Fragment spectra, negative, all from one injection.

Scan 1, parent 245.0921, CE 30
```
86.024: 371 <C3H4NO2->
92.050: 230 <C6H6N->
116.035: 388 <C4H6NO3->
116.050: 924 <C8H6N->
130.087: 137
171.092: 513 <C11H11N2->
183.092: 553 <C12H11N2->
210.076: 126
215.082: 572 <C12H11N2O2->
245.092: 1000 <precursor>
```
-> Likely formula C13H14N2O3 ([M-H]-, ion C13H13N2O3-). Observed at 2.3 min.
Structure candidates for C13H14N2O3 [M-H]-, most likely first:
- O=C(O)C1Cc2c([nH]c3ccccc23)C(CO)N1 (38%)
- O=C(O)C(Cc1c[nH]c2ccccc12)N=CCO (6%)
- not listed (56%)

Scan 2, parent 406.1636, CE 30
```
85.041: 94 <C3H5N2O->
119.053: 98 <C5H11OS->
128.035: 730 <C5H6NO3->
157.061: 556 <C6H9N2O3->
179.045: 86 <C8H7N2O3->
196.072: 284 <C8H10N3O3->
268.092: 183 <C11H14N3O5->
286.103: 410 <C11H16N3O6->
388.156: 91
406.164: 1000 <precursor>
```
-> Likely formula C16H29N3O7S ([M-H]-, ion C16H28N3O7S-). Observed at 2.3 min.

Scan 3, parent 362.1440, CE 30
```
59.014: 1000 <C2H3O2->
85.029: 61 <C4H5O2->
96.960: 35
114.056: 37
140.071: 613 <C7H10NO2->
187.076: 112 <C12H11O2->
231.066: 173 <C13H11O4->
275.055: 58
281.054: 119
297.087: 33
```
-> Ion formula probably C15H24NO9-. Observed at 2.3 min.

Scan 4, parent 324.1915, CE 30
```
59.014: 51
87.008: 35
89.024: 46
114.056: 538 <C5H8NO2->
140.071: 50 <C7H10NO2->
179.055: 40
181.098: 111 <C9H13N2O2->
209.129: 1000 <C11H17N2O2->
210.132: 79
324.192: 705 <precursor>
```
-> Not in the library, but it fragments like Val-pro-pro (CC(C)C(N)C(=O)N1CCCC1C(=O)N1CCCC1C(=O)O) offset by +14.0157 = +CH2. Ion C16H26N3O4-, neutral C16H27N3O4. Likely change: one more CH2 (methylated form or homolog). The link is tentative. Observed at 2.3 min.

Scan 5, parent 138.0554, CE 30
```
41.998: 70 <CNO->
93.034: 427 <C6H5O->
94.030: 57 <C5H4NO->
94.038: 57
95.050: 21 <C6H7O->
106.042: 96
119.050: 183
120.053: 24
123.032: 420 <C6H5NO2-•>
138.055: 1000 <precursor>
```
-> Likely formula C7H9NO2 ([M-H]-, ion C7H8NO2-). Observed at 2.3 min.

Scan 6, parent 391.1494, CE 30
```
152.035: 226 <C7H6NO3->
206.045: 203 <C10H8NO4->
218.045: 156 <C11H8NO4->
236.055: 566 <C11H10NO5->
297.087: 979 <C16H13N2O4->
327.097: 392 <C17H15N2O5->
329.113: 700 <C17H17N2O5->
359.124: 445 <C18H19N2O6->
361.139: 1000 <C18H21N2O6->
391.149: 378 <precursor>
```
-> Likely formula C19H24N2O7 ([M-H]-, ion C19H23N2O7-). Observed at 2.4 min.

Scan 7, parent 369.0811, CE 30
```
57.034: 115
85.029: 818 <C4H5O2->
101.024: 68
111.008: 241
129.019: 296 <C5H5O4->
163.039: 71 <C9H7O3->
205.034: 367 <C7H9O7->
223.045: 1000 <C7H11O8->
224.048: 56
369.082: 44 <precursor>
```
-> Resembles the [M-H]- spectrum of Coumaroyl + C6H9O8 (O=C(C=Cc1ccc(O)cc1)OC(C(=O)O)C(O)C(O)C(O)C(=O)O, m/z 355.0671); the precursor differs by +CH2. That gives C16H18O10 ([M-H]-). The link is tentative. Observed at 2.4 min.

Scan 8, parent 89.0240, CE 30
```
41.003: 18 <C2HO->
43.019: 172 <C2H3O->
71.014: 9 <C3H3O2->
87.009: 7
89.024: 1000 <precursor>
```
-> The ion is C3H5O3-. Observed at 2.4 min.

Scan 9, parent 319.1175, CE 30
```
59.014: 51 <C2H3O2->
99.008: 56 <C4H3O3->
203.082: 68
228.077: 61
229.100: 51
241.049: 344 <C14H9O4->
256.073: 657 <C15H12O4-•>
257.078: 63
271.096: 1000 <C16H15O4->
272.100: 121
```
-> Likely formula C17H20O6 ([M-H]-, ion C17H19O6-). Class: Stilbenes. Observed at 2.4 min.
Structure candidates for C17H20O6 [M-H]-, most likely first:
- 1,2-bis(3-methoxy-4-oxidanyl-phenyl)propane-1,3-diol, COc1cc(C(O)C(CO)c2ccc(O)c(OC)c2)ccc1O (46%)
- 2,2-bis(4-hydroxy-3-methoxyphenyl)propane-1,3-diol, COc1cc(C(CO)(CO)c2ccc(O)c(OC)c2)ccc1O (5%)
- guaiacylglycerol-beta-guaiacyl ether, COc1cc(C(O)C(CO)Oc2ccccc2OC)ccc1O (4%)
- COc1cc(C(CO)C(O)c2ccc(O)c(CO)c2)ccc1O (4%)
- not listed (41%)

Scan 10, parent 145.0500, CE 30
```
55.019: 147 <C3H3O->
99.008: 1000 <C4H3O3->
100.012: 28
145.050: 40 <precursor>
```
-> The ion is C6H9O4-. Observed at 2.4 min.

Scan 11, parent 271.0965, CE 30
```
88.040: 53
157.086: 26
169.076: 42
213.054: 41 <C13H9O3->
227.057: 61
241.050: 1000 <C14H9O4->
242.053: 91
256.073: 961 <C15H12O4-•>
257.076: 91
271.096: 532 <precursor>
```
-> Likely formula C16H16O4 ([M-H]-, ion C16H15O4-). Observed at 2.4 min.

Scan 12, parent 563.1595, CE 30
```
71.014: 83 <C3H3O2->
99.008: 129 <C4H3O3->
101.024: 219 <C4H5O3->
113.024: 85 <C5H5O3->
125.024: 359 <C6H5O3->
161.045: 183 <C6H9O5->
419.117: 1000 <C17H23O12->
420.121: 113
461.128: 255 <C19H25O13->
563.156: 161 <precursor>
```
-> The ion is C23H31O16-. Observed at 2.4 min.

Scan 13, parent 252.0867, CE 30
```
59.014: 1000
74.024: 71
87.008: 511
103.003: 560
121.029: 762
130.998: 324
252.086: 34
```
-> No annotation. Observed at 2.4 min.

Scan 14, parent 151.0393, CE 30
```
59.014: 116 <C2H3O2->
71.014: 113 <C3H3O2->
89.024: 210
101.024: 126 <C4H5O3->
107.050: 955 <C7H7O->
108.021: 49
108.045: 113
123.045: 88 <C7H7O2->
136.016: 293 <C7H4O3-•>
151.039: 1000 <precursor>
```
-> The ion is C8H7O3-. May be an in-source fragment. Observed at 2.5 min.

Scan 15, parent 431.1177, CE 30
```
57.034: 641 <C3H5O->
59.014: 127 <C2H3O2->
71.014: 51 <C3H3O2->
97.029: 57 <C5H5O2->
99.045: 501 <C5H7O2->
101.024: 162 <C4H5O3->
113.024: 38 <C5H5O3->
125.024: 1000 <C6H5O3->
126.028: 37
161.045: 62 <C6H9O5->
```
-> Putatively Licoagroside B (C18H24O12, [M-H]-): Cc1occc(=O)c1OC1OC(COC(=O)CC(C)(O)CC(=O)O)C(O)C(O)C1O A positional isomer or stereoisomer could give the same spectrum. (Lipids and lipid-like molecules / Saccharolipids). Observed at 2.5 min.

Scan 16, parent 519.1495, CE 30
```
59.013: 261 <C2H3O2->
121.029: 261 <C7H5O2->
164.071: 269 <C9H10NO2->
171.093: 223 <C11H11N2->
192.066: 308 <C10H10NO3->
215.082: 1000 <C12H11N2O2->
258.036: 378 <C8H8N3O7->
259.071: 634 <C13H11N2O4->
281.053: 997 <C12H11NO7-•>
282.056: 345
```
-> The ion is C26H23N4O8-. Another ion of the same compound would help confirm this. Observed at 2.5 min.

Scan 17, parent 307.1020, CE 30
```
57.034: 174 <C3H5O->
85.029: 1000 <C4H5O2->
101.060: 127 <C5H9O2->
111.008: 263 <C5H3O3->
129.019: 448 <C5H5O4->
131.037: 235
132.030: 278
136.076: 81
155.061: 132
205.034: 194 <C7H9O7->
```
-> Likely formula C12H20O9 ([M-H]-, ion C12H19O9-). Observed at 2.5 min.

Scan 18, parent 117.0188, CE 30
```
59.014: 43 <C2H3O2->
71.050: 34
73.029: 1000 <C3H5O2->
74.024: 60
74.032: 24
99.008: 109 <C4H3O3->
99.925: 62
117.019: 595 <precursor>
```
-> The ion is C4H5O4-. Observed at 2.5 min.

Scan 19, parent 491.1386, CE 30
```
167.034: 57 <C8H7O4->
209.044: 216 <C10H9O5->
239.055: 102 <C11H11O6->
251.055: 1000 <C12H11O6->
252.058: 72
281.065: 730 <C13H13O7->
311.076: 195 <C14H15O8->
353.086: 55 <C16H17O9->
371.096: 182 <C16H19O10->
491.137: 110 <precursor>
```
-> The ion is C20H27O14-. Class: Organooxygen compounds. Observed at 2.5 min.

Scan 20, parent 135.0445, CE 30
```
75.008: 14
91.055: 13 <C7H7->
92.026: 29 <C6H4O-•>
92.050: 5
93.034: 105 <C6H5O->
106.042: 12 <C7H6O-•>
107.050: 82 <C7H7O->
109.029: 5 <C6H5O2->
120.021: 51 <C7H4O2-•>
135.044: 1000 <precursor>
```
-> The ion is C8H7O2-. May be an in-source fragment. Observed at 2.5 min.

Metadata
Organism or sample type: Medicago sativa (alfalfa silage)
MS platform: Thermo Orbitrap Exploris 120
Study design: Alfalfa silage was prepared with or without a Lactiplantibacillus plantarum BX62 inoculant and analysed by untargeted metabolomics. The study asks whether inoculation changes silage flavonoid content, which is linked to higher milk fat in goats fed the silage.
Treatment: no inoculation (water spray control)
Material: alfalfa silage
Method: negative mode
Run details: factor: No inoculation; chromatography: Reversed phase; Phenomenex Kinetex HILIC (50 x 2.1 mm, 2.6 μm)
Title: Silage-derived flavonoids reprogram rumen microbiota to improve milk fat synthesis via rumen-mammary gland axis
